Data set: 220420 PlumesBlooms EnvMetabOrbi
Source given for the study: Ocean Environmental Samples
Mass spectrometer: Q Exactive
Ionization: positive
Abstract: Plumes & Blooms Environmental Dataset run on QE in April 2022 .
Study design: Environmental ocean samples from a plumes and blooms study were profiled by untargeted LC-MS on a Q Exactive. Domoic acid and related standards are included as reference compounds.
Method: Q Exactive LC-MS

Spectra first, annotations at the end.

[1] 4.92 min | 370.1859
strong (>30%): 335.149 [C18H23O6+ loss of H2O + NH3] 353.160 [C18H25O7+ loss of NH3] 317.138 [C18H21O5+ loss of 2 H2O + NH3] 335.112 289.143 [C17H21O4+ loss of CH7NO3] 353.122 307.117 [C16H19O6+ loss of C2H9NO]
medium (5-30%): 271.133 [C17H19O3+ loss of CH9NO4] 289.107 [C16H17O5+ loss of C2H11NO2] 307.154 [C17H23O5+ loss of CH5NO2] 275.128 [C16H19O4+ loss of C2H9NO3] 229.122 [C15H17O2+] 243.138 [C16H19O2+] 261.112 [C15H17O4+]
[2] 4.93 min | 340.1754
strong (>30%): 340.175 [C17H26NO6+ (precursor)] 294.170 [C16H24NO4+ loss of CH2O2] 175.112 [C12H15O+] 203.106 [C13H15O2+] 95.086 [C7H11+]
medium (5-30%): 323.149 [C17H23O6+ loss of NH3] 305.138 [C17H21O5+ loss of H2O + NH3] 262.144 [C15H20NO3+ loss of C2H6O3] 202.122 [C13H16NO+] 207.138 [C13H19O2+] 234.149 [C14H20NO2+] 80.050 [C5H6N+] 161.096 [C11H13O+] 248.092
[3] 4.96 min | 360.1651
strong (>30%): 325.128 [C16H21O7+ loss of H2O + NH3] 279.122 [C15H19O5+ loss of CH7NO3] 265.107 [C14H17O5+ loss of C2H9NO3] 307.117 [C16H19O6+ loss of 2 H2O + NH3] 297.133 [C15H21O6+ loss of CH5NO2] 247.096 [C14H15O4+] 293.102 [C15H17O6+ loss of CH9NO2] 311.112 [C15H19O7+ loss of CH7NO] 343.138 219.102 [C13H15O3+] 146.073 [C10H10O+•]
medium (5-30%): 261.112 [C15H17O4+ loss of CH9NO4] 205.086 307.154
[4] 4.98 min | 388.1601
strong (>30%): 353.123 [C17H21O8+ loss of H2O + NH3] 307.117 [C16H19O6+ loss of CH7NO3] 353.160 335.149 293.102 [C15H17O6+ loss of C2H9NO3] 325.128 [C16H21O7+ loss of CH5NO2] 335.112 [C17H19O7+ loss of 2 H2O + NH3] 321.097 [C16H17O7+ loss of CH9NO2] 275.091 [C15H15O5+] 247.096 [C14H15O4+] 289.143 307.154 339.107 [C16H19O8+ loss of CH7NO] 265.107 [C14H17O5+]
[5] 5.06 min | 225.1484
strong (>30%): 85.028 [C4H5O2+] 207.138 [C13H19O2+ loss of H2O] 123.117 [C9H15+]
medium (5-30%): 225.148 [C13H21O3+ (precursor)] 151.075 [C9H11O2+ loss of C4H10O] 107.085 [C8H11+] 121.101 [C9H13+] 167.107 [C10H15O2+ loss of C3H6O] 125.096 [C8H13O+] 149.096 [C10H13O+ loss of C3H8O2]
weak (<5%): 139.112 [C9H15O+ loss of C4H6O2] 99.044 81.070 183.138
[6] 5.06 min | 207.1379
strong (>30%): 85.029 [C4H5O2+] 189.127 [C13H17O+ loss of H2O] 123.117 [C9H15+ loss of C4H4O2] 207.137 [C13H19O2+ (precursor)]
medium (5-30%): 147.080 [C10H11O+ loss of C3H8O] 161.096 [C11H13O+ loss of C2H6O] 174.104 119.086 [C9H11+ loss of C4H8O2]
weak (<5%): 151.075 [C9H11O2+ loss of C4H8] 81.070 133.101 189.092 105.070 161.132
[7] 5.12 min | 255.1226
strong (>30%): 177.091 [C11H13O2+ loss of C2H6O3] 131.086 [C10H11+] 159.081 [C11H11O+ loss of C2H8O4] 191.107 [C12H15O2+ loss of CH2O2 + H2O] 205.086 [C12H13O3+ loss of CH6O2] 187.075 [C12H11O2+ loss of CH8O3] 119.086 [C9H11+] 117.070 [C9H9+]
medium (5-30%): 223.097 [C12H15O4+ loss of CH4O] 163.075 [C10H11O2+ loss of C3H8O3] 237.112 [C13H17O4+ loss of H2O] 161.096 [C11H13O+ loss of C2H6O4] 149.096 [C10H13O+] 145.065 [C10H9O+]
[8] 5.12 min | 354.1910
strong (>30%): 354.192 [C18H28NO6+ (precursor)] 308.185 [C17H26NO4+ loss of CH2O2] 319.154 [C18H23O5+ loss of H2O + NH3] 337.166 [C18H25O6+ loss of NH3] 337.128 319.117 301.143 [C18H21O4+ loss of 2 H2O + NH3]
medium (5-30%): 95.084 291.122 [C16H19O5+ loss of C2H9NO] 291.159 [C17H23O4+ loss of CH5NO2] 273.148 [C17H21O3+ loss of CH7NO3] 88.038 273.112 [C16H17O4+ loss of C2H11NO2] 322.129
[9] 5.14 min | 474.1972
strong (>30%): 439.161 [C21H27O10+ loss of H2O + NH3] 421.143 393.156 361.128 [C19H21O7+] 407.132 379.140 [C19H23O8+ loss of C2H9NO3] 389.119 343.117 [C19H19O6+] 315.122 [C18H19O5+] 333.133 [C18H21O6+] 319.118 301.107 347.112 [C18H19O7+] 375.142
[10] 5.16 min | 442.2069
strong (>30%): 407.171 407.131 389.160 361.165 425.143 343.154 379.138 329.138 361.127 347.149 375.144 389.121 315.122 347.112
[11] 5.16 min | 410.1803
strong (>30%): 375.144 [C20H23O7+ loss of H2O + NH3] 393.154 [C20H25O8+ loss of NH3] 329.138 [C19H21O5+ loss of CH7NO3] 347.149 [C19H23O6+ loss of CH5NO2] 357.133 [C20H21O6+ loss of 2 H2O + NH3] 375.182
medium (5-30%): 410.177 [C20H28NO8+ (precursor)] 301.144 [C18H21O4+] 283.133 [C18H19O3+] 357.171 315.123 [C18H19O5+ loss of C2H9NO3] 311.127 [C19H19O4+ loss of CH9NO4] 329.175 269.117 [C17H17O3+]
[12] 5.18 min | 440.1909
strong (>30%): 405.155 [C21H25O8+ loss of H2O + NH3] 423.166 [C21H27O9+ loss of NH3] 359.149 [C20H23O6+ loss of CH7NO3] 387.144 [C21H23O7+ loss of 2 H2O + NH3] 377.159 [C20H25O7+ loss of CH5NO2] 345.133 [C19H21O6+ loss of C2H9NO3] 341.138 [C20H21O5+ loss of CH9NO4] 327.123 [C19H19O5+]
medium (5-30%): 299.128 [C18H19O4+] 313.143 [C19H21O4+] 373.128 [C20H21O7+ loss of CH9NO2] 387.182 391.140 [C20H23O8+ loss of CH7NO] 271.133 [C17H19O3+]
[13] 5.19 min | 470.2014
strong (>30%): 435.165 [C22H27O9+ loss of H2O + NH3] 417.152 389.161 453.181 357.132 [C20H21O6+] 375.143 [C20H23O7+ loss of C2H9NO3] 371.148 [C21H23O6+ loss of CH9NO4] 407.176 329.138 [C19H21O5+] 403.140 [C21H23O8+ loss of CH9NO2]
medium (5-30%): 311.127 [C19H19O4+] 421.152 343.153 [C20H23O5+] 315.122
[14] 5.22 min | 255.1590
strong (>30%): 119.086 [C9H11+]
medium (5-30%): 177.127 [C12H17O+ loss of C2H6O3] 159.117 [C12H15+ loss of C2H8O4] 205.122 [C13H17O2+ loss of CH6O2] 163.112 [C11H15O+ loss of C3H8O3] 179.107 [C11H15O2+ loss of C3H8O2]
weak (<5%): 237.149 [C14H21O3+ loss of H2O] 177.092 145.101 195.102 237.112 149.096 219.138 121.101
[15] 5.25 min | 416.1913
strong (>30%): 381.155 [C19H25O8+ loss of H2O + NH3] 363.144 [C19H23O7+ loss of 2 H2O + NH3] 303.123 [C17H19O5+] 335.149 [C18H23O6+ loss of CH7NO3] 321.134 [C17H21O6+ loss of C2H9NO3] 349.129 [C18H21O7+ loss of CH9NO2] 275.128 [C16H19O4+] 317.139 [C18H21O5+ loss of CH9NO4] 331.118 [C18H19O6+ loss of CH11NO3] 367.140 [C18H23O8+ loss of CH7NO] 353.160 [C18H25O7+ loss of CH5NO2] 399.169 285.112 [C17H17O4+] 261.112
[16] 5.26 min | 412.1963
strong (>30%): 377.160 [C20H25O7+ loss of H2O + NH3] 359.149 [C20H23O6+ loss of 2 H2O + NH3] 331.154 [C19H23O5+ loss of CH7NO3] 395.171 [C20H27O8+ loss of NH3] 377.121 313.144 [C19H21O4+ loss of CH9NO4] 317.139 [C18H21O5+ loss of C2H9NO3] 299.128 [C18H19O4+] 395.132 349.165 [C19H25O6+ loss of CH5NO2]
medium (5-30%): 271.133 [C17H19O3+] 349.128 [C18H21O7+ loss of C2H9NO] 285.148 [C18H21O3+] 331.117 [C18H19O6+ loss of C2H11NO2]
[17] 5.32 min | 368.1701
strong (>30%): 351.144 [C18H23O7+ loss of NH3] 333.133 [C18H21O6+ loss of H2O + NH3] 305.138 [C17H21O5+ loss of CH5NO2] 287.128 [C17H19O4+ loss of CH7NO3] 333.170 315.159 315.122 [C18H19O5+ loss of 2 H2O + NH3] 351.182 368.171 [C18H26NO7+ (precursor)]
medium (5-30%): 273.112 [C16H17O4+ loss of C2H9NO3] 245.117 [C15H17O3+] 287.164 259.133 [C16H19O3+] 241.122 [C16H17O2+]
[18] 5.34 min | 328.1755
strong (>30%): 296.149 [C15H22NO5+ loss of CH4O] 222.113 [C12H16NO3+]
medium (5-30%): 293.138 [C16H21O5+ loss of H2O + NH3] 311.149 [C16H23O6+ loss of NH3] 264.123 [C14H18NO4+ loss of C2H8O2] 268.154 [C14H22NO4+ loss of C2H4O2] 247.133 [C15H19O3+ loss of CH7NO3] 275.128 [C16H19O4+ loss of 2 H2O + NH3] 265.143 [C15H21O4+ loss of CH5NO2] 284.201 311.112 194.118 [C11H16NO2+] 233.117 [C14H17O3+ loss of C2H9NO3] 296.115
[19] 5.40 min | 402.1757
strong (>30%): 367.138 [C18H23O8+ loss of H2O + NH3] 307.117 [C16H19O6+ loss of C2H9NO3] 321.133 [C17H21O6+ loss of CH7NO3] 339.144 [C17H23O7+ loss of CH5NO2] 335.112 [C17H19O7+ loss of CH9NO2] 349.127 [C18H21O7+ loss of 2 H2O + NH3] 289.107 [C16H17O5+] 349.165 367.176 353.123 [C17H21O8+ loss of CH7NO] 385.147 261.112 [C15H17O4+] 247.096 303.159
[20] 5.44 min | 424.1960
strong (>30%): 389.160 [C21H25O7+ loss of H2O + NH3] 407.170 [C21H27O8+ loss of NH3] 343.154 [C20H23O5+ loss of CH7NO3] 371.149 [C21H23O6+ loss of 2 H2O + NH3] 361.165 [C20H25O6+ loss of CH5NO2]
medium (5-30%): 424.198 [C21H30NO8+ (precursor)] 325.143 [C20H21O4+ loss of CH9NO4] 329.139 [C19H21O5+ loss of C2H9NO3] 389.121 311.127 [C19H19O4+] 283.133 [C18H19O3+] 297.148 [C19H21O3+] 315.159 [C19H23O4+] 407.131

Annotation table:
1 (370.1859): C18H28NO7+; most likely C18H24O7 as [M+NH4]+. No structure assigned.
2 (340.1754): Composition C17H26NO6+; not identified further.
3 (360.1651): C16H26NO8+; most likely C16H22O8 as [M+NH4]+. No structure assigned.
4 (388.1601): C17H26NO9+; most likely C17H22O9 as [M+NH4]+. No structure assigned. Likely class: Prenol lipids.
5 (225.1484): C13H21O3+; most likely C13H20O3 as [M+H]+. No structure assigned.
6 (207.1379): Composition C13H19O2+; not identified further. (p = 0.99)
7 (255.1226): Composition C13H19O5+; not identified further. (p = 1.00)
8 (354.1910): C18H28NO6+; most likely C18H27NO6 as [M+H]+. No structure assigned. Likely class: Carboxylic acids and derivatives. (p = 0.90)
9 (474.1972): Composition C21H32NO11+; not identified further.
10 (442.2069): Unknown.
11 (410.1803): C20H28NO8+; most likely C20H24O8 as [M+NH4]+. No structure assigned. (p = 0.97)
12 (440.1909): C21H30NO9+; most likely C21H26O9 as [M+NH4]+. No structure assigned. (p = 0.97)
13 (470.2014): C22H32NO10+; most likely C22H28O10 as [M+NH4]+. No structure assigned. (p = 0.93)
14 (255.1590): Composition C14H23O4+; not identified further.
15 (416.1913): C19H30NO9+; most likely C19H26O9 as [M+NH4]+. No structure assigned.
16 (412.1963): C20H30NO8+; most likely C20H26O8 as [M+NH4]+. No structure assigned. (p = 0.98)
17 (368.1701): Composition C18H26NO7+; not identified further.
18 (328.1755): Composition C16H26NO6+; not identified further.
19 (402.1757): C18H28NO9+; most likely C18H24O9 as [M+NH4]+. No structure assigned. (p = 0.99)
20 (424.1960): C21H30NO8+; most likely C21H26O8 as [M+NH4]+. No structure assigned. (p = 0.95)
